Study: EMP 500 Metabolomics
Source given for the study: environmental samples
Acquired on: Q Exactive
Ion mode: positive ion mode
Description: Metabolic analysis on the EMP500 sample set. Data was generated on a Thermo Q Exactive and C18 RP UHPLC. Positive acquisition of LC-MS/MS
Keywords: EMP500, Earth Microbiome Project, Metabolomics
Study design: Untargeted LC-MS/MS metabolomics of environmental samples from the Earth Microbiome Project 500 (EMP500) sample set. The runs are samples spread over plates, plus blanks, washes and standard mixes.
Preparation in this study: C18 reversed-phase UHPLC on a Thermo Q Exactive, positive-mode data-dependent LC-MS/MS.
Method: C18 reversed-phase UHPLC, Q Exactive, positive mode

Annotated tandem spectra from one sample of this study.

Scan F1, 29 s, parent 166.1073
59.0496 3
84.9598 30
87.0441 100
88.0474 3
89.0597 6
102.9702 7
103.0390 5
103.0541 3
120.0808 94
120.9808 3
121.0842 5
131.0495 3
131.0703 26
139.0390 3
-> C6H16NO4+; most likely C6H12O4 as [M+NH4]+. No structure assigned.
Fragment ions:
131.0703: C6H11O3+ loss of H2O + NH3
103.0390: C4H7O3+ loss of C2H9NO
89.0597: C4H9O2+ loss of C2H7NO2
87.0441: C4H7O2+ loss of C2H9NO2

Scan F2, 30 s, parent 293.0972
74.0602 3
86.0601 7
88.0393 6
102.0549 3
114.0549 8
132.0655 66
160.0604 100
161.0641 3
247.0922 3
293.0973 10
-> EDTA, C10H16N2O8, [M+H]+, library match (level 2). SMILES O=C(O)CN(CCN(CC(=O)O)CC(=O)O)CC(=O)O. Class: Organic acids and derivatives > Carboxylic acids and derivatives.
Fragment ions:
293.0973: C10H17N2O8+ (precursor)
247.0922: C9H15N2O6+ loss of CH2O2
160.0604: C6H10NO4+
132.0655: C5H10NO3+
114.0549: C5H8NO2+
102.0549: C4H8NO2+
88.0393: C3H6NO2+
86.0601: C4H8NO+
74.0602: C3H8NO+

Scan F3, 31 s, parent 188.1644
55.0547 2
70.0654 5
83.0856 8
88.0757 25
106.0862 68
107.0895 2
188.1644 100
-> C10H22NO2+; most likely C10H21NO2 as [M+H]+. No structure assigned. Likely class: Organonitrogen compounds.
Fragment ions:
188.1644: C10H22NO2+ (precursor)
106.0862: C4H12NO2+ loss of C6H10
88.0757: C4H10NO+
83.0856: C6H11+
70.0654: C4H8N+
Ranked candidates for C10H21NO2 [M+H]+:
Cyclohexyldiethanolamine, OCCN(CCO)C1CCCCC1, p=0.39
none of these, p=0.61

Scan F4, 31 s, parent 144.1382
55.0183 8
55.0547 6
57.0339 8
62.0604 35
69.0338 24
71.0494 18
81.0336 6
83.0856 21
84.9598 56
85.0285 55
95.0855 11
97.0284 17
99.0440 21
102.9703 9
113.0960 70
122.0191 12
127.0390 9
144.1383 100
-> C8H18NO+; most likely C8H17NO as [M+H]+. No structure assigned.
Fragment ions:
144.1383: C8H18NO+ (precursor)
113.0960: C7H13O+ loss of CH5N
95.0855: C7H11+ loss of CH7NO
83.0856: C6H11+ loss of C2H7NO
71.0494: C4H7O+ loss of C4H11N
69.0338: C4H5O+ loss of C4H13N
62.0604: C2H8NO+ loss of C6H10
57.0339: C3H5O+ loss of C5H13N
55.0547: C4H7+ loss of C4H11NO
55.0183: C3H3O+ loss of C5H15N

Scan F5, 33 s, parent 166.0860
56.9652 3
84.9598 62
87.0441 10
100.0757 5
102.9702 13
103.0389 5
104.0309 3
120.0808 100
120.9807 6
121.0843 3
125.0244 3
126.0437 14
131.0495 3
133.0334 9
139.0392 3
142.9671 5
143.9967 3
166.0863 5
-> The ion is C9H12NO2+.
Fragment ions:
166.0863: C9H12NO2+ (precursor)
120.0808: C8H10N+ loss of CH2O2
100.0757: C5H10NO+ loss of C4H2O
87.0441: C4H7O2+ loss of C5H5N
Ranked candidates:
Cinnamic acid, O=C(O)C=Cc1ccccc1 as [M+NH4]+, p=0.25
Phenylalanine, NC(Cc1ccccc1)C(=O)O as [M+H]+, p=0.10
none of these, p=0.65
